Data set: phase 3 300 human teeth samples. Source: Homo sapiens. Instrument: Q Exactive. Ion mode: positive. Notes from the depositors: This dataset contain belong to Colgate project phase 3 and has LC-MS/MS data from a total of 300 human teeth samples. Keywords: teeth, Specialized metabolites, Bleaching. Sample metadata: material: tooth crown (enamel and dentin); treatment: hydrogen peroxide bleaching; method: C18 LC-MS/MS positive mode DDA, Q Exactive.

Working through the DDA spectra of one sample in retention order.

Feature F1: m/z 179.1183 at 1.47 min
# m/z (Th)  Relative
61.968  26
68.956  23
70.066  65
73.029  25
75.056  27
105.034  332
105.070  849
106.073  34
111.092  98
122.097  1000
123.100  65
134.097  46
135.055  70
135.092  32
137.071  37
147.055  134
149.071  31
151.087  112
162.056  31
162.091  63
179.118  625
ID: Composition C10H15N2O+; not identified further. Class: Carboxylic acids and derivatives.
Peak assignments: m/z 70.066 C4H8N+; m/z 105.034 C7H5O+; m/z 105.070 C8H9+; m/z 111.092 C6H11N2+; m/z 122.097 C8H12N+; m/z 134.097 C9H12N+; m/z 135.055 C7H7N2O+; m/z 151.087 C8H11N2O+; m/z 162.091 C10H12NO+; m/z 179.118 precursor

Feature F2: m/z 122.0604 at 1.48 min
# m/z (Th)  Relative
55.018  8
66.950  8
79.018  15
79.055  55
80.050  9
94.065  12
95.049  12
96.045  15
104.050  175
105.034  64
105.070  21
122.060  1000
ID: Composition C7H8NO+; not identified further.
Peak assignments: m/z 55.018 C3H3O+; m/z 79.018 C5H3O+; m/z 79.055 C6H7+; m/z 80.050 C5H6N+; m/z 94.065 C6H8N+; m/z 95.049 C6H7O+; m/z 96.045 C5H6NO+; m/z 104.050 C7H6N+; m/z 105.034 C7H5O+; m/z 122.060 precursor

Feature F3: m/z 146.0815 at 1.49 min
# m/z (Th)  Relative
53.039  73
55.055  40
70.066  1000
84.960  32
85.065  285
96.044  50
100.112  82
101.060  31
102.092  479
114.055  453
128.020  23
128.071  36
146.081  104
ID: Composition C6H12NO3+; not identified further.
Peak assignments: m/z 53.039 C4H5+; m/z 55.055 C4H7+; m/z 70.066 C4H8N+; m/z 85.065 C5H9O+; m/z 96.044 C5H6NO+; m/z 102.092 C5H12NO+; m/z 114.055 C5H8NO2+; m/z 146.081 precursor

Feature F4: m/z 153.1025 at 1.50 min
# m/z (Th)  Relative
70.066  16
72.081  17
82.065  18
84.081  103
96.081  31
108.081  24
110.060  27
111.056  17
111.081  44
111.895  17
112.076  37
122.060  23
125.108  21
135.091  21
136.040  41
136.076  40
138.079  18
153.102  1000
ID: Composition C8H13N2O+; not identified further.
Peak assignments: m/z 70.066 C4H8N+; m/z 72.081 C4H10N+; m/z 82.065 C5H8N+; m/z 84.081 C5H10N+; m/z 96.081 C6H10N+; m/z 108.081 C7H10N+; m/z 110.060 C6H8NO+; m/z 111.056 C5H7N2O+; m/z 111.081 C7H11O+; m/z 112.076 C6H10NO+; m/z 122.060 C7H8NO+; m/z 125.108 C7H13N2+; m/z 135.091 C8H11N2+; m/z 136.076 C8H10NO+; m/z 138.079 C7H10N2O+•; m/z 153.102 precursor

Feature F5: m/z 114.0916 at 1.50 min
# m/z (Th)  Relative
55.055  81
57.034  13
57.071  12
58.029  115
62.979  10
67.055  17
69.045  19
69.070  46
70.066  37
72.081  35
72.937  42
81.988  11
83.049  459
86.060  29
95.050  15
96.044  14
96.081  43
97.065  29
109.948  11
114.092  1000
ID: Composition C6H12NO+; not identified further. Possibly formed in the source.
Peak assignments: m/z 55.055 C4H7+; m/z 58.029 C2H4NO+; m/z 69.070 C5H9+; m/z 70.066 C4H8N+; m/z 72.081 C4H10N+; m/z 83.049 C5H7O+; m/z 86.060 C4H8NO+; m/z 96.081 C6H10N+; m/z 97.065 C6H9O+; m/z 114.092 precursor

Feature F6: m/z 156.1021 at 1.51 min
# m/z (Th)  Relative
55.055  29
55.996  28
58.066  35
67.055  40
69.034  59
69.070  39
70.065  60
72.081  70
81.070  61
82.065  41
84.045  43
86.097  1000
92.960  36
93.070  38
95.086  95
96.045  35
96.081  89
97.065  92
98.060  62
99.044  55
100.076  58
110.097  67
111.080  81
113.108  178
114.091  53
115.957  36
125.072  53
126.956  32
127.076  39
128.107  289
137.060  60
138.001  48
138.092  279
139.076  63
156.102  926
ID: Composition C8H14NO2+; not identified further.
Peak assignments: m/z 67.055 C5H7+; m/z 69.034 C4H5O+; m/z 70.065 C4H8N+; m/z 72.081 C4H10N+; m/z 81.070 C6H9+; m/z 82.065 C5H8N+; m/z 84.045 C4H6NO+; m/z 86.097 C5H12N+; m/z 95.086 C7H11+; m/z 96.081 C6H10N+; m/z 97.065 C6H9O+; m/z 98.060 C5H8NO+; m/z 99.044 C5H7O2+; m/z 100.076 C5H10NO+; m/z 110.097 C7H12N+; m/z 111.080 C7H11O+; m/z 114.091 C6H12NO+; m/z 128.107 C7H14NO+; m/z 138.092 C8H12NO+; m/z 139.076 C8H11O2+; m/z 156.102 precursor

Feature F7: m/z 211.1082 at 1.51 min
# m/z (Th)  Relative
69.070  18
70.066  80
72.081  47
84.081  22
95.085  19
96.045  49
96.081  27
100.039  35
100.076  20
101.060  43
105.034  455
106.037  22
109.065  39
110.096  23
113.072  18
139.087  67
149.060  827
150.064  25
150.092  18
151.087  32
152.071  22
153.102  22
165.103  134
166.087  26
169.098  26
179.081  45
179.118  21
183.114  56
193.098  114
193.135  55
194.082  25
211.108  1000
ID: Ion C10H15N2O3+, likely [M+H]+ of C10H14N2O3; structure open.
Peak assignments: m/z 70.066 C4H8N+; m/z 72.081 C4H10N+; m/z 96.045 C5H6NO+; m/z 100.039 C4H6NO2+; m/z 101.060 C5H9O2+; m/z 105.034 C7H5O+; m/z 109.065 C7H9O+; m/z 139.087 C7H11N2O+; m/z 149.060 C9H9O2+; m/z 165.103 C9H13N2O+; m/z 179.081 C9H11N2O2+; m/z 183.114 C9H15N2O2+; m/z 193.098 C10H13N2O2+; m/z 211.108 precursor

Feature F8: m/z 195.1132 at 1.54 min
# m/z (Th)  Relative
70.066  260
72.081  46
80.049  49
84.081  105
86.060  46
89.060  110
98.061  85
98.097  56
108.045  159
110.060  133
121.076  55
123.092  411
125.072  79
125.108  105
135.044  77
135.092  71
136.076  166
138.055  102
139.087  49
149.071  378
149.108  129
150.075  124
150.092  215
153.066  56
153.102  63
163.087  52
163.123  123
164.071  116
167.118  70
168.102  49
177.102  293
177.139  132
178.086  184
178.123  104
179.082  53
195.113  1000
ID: Composition C10H15N2O2+; not identified further.
Ranked candidates for C10H14N2O2 [M+H]+: O=C1C2CCCN2C(=O)C2CCCN12: 0.14; Laccarin, CC(O)=C1C(O)=NC2C1=NCCC2C: 0.05; other: 0.81
Peak assignments: m/z 70.066 C4H8N+; m/z 72.081 C4H10N+; m/z 80.049 C5H6N+; m/z 84.081 C5H10N+; m/z 86.060 C4H8NO+; m/z 98.061 C5H8NO+; m/z 98.097 C6H12N+; m/z 108.045 C6H6NO+; m/z 110.060 C6H8NO+; m/z 121.076 C7H9N2+; m/z 125.072 C6H9N2O+; m/z 125.108 C7H13N2+; m/z 135.044 C8H7O2+; m/z 135.092 C8H11N2+; m/z 136.076 C8H10NO+; m/z 138.055 C7H8NO2+; m/z 139.087 C7H11N2O+; m/z 149.071 C8H9N2O+; m/z 149.108 C9H13N2+; m/z 150.092 C9H12NO+; m/z 153.066 C7H9N2O2+; m/z 153.102 C8H13N2O+; m/z 163.087 C9H11N2O+; m/z 164.071 C9H10NO2+; m/z 167.118 C9H15N2O+; m/z 168.102 C9H14NO2+; m/z 177.102 C10H13N2O+; m/z 178.086 C10H12NO2+; m/z 179.082 C9H11N2O2+; m/z 195.113 precursor

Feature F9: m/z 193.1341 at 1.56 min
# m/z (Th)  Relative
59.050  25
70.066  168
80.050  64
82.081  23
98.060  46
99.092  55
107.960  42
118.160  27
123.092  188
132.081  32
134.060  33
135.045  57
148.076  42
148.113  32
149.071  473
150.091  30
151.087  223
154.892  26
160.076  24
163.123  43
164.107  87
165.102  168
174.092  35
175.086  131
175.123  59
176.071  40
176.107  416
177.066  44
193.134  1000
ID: Composition C11H17N2O+; not identified further.
Peak assignments: m/z 59.050 C3H7O+; m/z 70.066 C4H8N+; m/z 80.050 C5H6N+; m/z 98.060 C5H8NO+; m/z 99.092 C5H11N2+; m/z 132.081 C9H10N+; m/z 134.060 C8H8NO+; m/z 148.076 C9H10NO+; m/z 148.113 C10H14N+; m/z 149.071 C8H9N2O+; m/z 150.091 C9H12NO+; m/z 151.087 C8H11N2O+; m/z 163.123 C10H15N2+; m/z 164.107 C10H14NO+; m/z 165.102 C9H13N2O+; m/z 175.123 C11H15N2+; m/z 176.107 C11H14NO+; m/z 193.134 precursor

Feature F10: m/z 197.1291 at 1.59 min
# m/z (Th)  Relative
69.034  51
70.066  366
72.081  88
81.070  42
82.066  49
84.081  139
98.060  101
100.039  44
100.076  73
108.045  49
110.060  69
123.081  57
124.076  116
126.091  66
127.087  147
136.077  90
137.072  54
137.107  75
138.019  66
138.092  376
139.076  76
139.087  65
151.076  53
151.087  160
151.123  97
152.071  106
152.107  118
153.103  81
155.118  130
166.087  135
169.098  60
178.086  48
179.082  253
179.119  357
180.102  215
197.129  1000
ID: Composition C10H17N2O2+; not identified further.
Peak assignments: m/z 69.034 C4H5O+; m/z 70.066 C4H8N+; m/z 72.081 C4H10N+; m/z 81.070 C6H9+; m/z 82.066 C5H8N+; m/z 84.081 C5H10N+; m/z 98.060 C5H8NO+; m/z 100.039 C4H6NO2+; m/z 100.076 C5H10NO+; m/z 108.045 C6H6NO+; m/z 110.060 C6H8NO+; m/z 124.076 C7H10NO+; m/z 126.091 C7H12NO+; m/z 127.087 C6H11N2O+; m/z 136.077 C8H10NO+; m/z 137.072 C7H9N2O+; m/z 137.107 C8H13N2+; m/z 138.092 C8H12NO+; m/z 139.076 C8H11O2+; m/z 139.087 C7H11N2O+; m/z 151.076 C9H11O2+; m/z 151.087 C8H11N2O+; m/z 151.123 C9H15N2+; m/z 152.071 C8H10NO2+; m/z 152.107 C9H14NO+; m/z 153.103 C8H13N2O+; m/z 155.118 C8H15N2O+; m/z 166.087 C9H12NO2+; m/z 169.098 C8H13N2O2+; m/z 179.119 C10H15N2O+; m/z 180.102 C10H14NO2+; m/z 197.129 precursor

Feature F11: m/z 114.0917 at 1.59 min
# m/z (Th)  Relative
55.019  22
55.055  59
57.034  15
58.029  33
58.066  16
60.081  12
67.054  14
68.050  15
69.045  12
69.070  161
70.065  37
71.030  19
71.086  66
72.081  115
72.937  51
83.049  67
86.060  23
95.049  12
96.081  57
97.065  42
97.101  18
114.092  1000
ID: Composition C6H12NO+; not identified further. Possibly formed in the source.
Peak assignments: m/z 55.019 C3H3O+; m/z 55.055 C4H7+; m/z 57.034 C3H5O+; m/z 58.029 C2H4NO+; m/z 58.066 C3H8N+; m/z 60.081 C3H10N+; m/z 67.054 C5H7+; m/z 68.050 C4H6N+; m/z 69.070 C5H9+; m/z 70.065 C4H8N+; m/z 71.086 C5H11+; m/z 72.081 C4H10N+; m/z 83.049 C5H7O+; m/z 86.060 C4H8NO+; m/z 96.081 C6H10N+; m/z 97.065 C6H9O+; m/z 114.092 precursor

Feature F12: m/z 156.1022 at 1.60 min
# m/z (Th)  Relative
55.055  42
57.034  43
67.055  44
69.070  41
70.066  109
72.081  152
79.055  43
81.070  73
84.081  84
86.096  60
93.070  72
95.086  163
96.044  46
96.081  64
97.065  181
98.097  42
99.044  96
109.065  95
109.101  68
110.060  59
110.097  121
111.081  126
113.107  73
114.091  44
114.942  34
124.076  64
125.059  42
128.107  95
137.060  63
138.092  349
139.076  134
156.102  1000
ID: Ion C8H14NO2+, likely [M+H]+ of C8H13NO2; structure open.
Peak assignments: m/z 55.055 C4H7+; m/z 57.034 C3H5O+; m/z 67.055 C5H7+; m/z 69.070 C5H9+; m/z 70.066 C4H8N+; m/z 72.081 C4H10N+; m/z 79.055 C6H7+; m/z 81.070 C6H9+; m/z 84.081 C5H10N+; m/z 86.096 C5H12N+; m/z 93.070 C7H9+; m/z 95.086 C7H11+; m/z 96.044 C5H6NO+; m/z 96.081 C6H10N+; m/z 97.065 C6H9O+; m/z 98.097 C6H12N+; m/z 99.044 C5H7O2+; m/z 109.065 C7H9O+; m/z 110.060 C6H8NO+; m/z 110.097 C7H12N+; m/z 111.081 C7H11O+; m/z 114.091 C6H12NO+; m/z 124.076 C7H10NO+; m/z 125.059 C7H9O2+; m/z 128.107 C7H14NO+; m/z 138.092 C8H12NO+; m/z 139.076 C8H11O2+; m/z 156.102 precursor
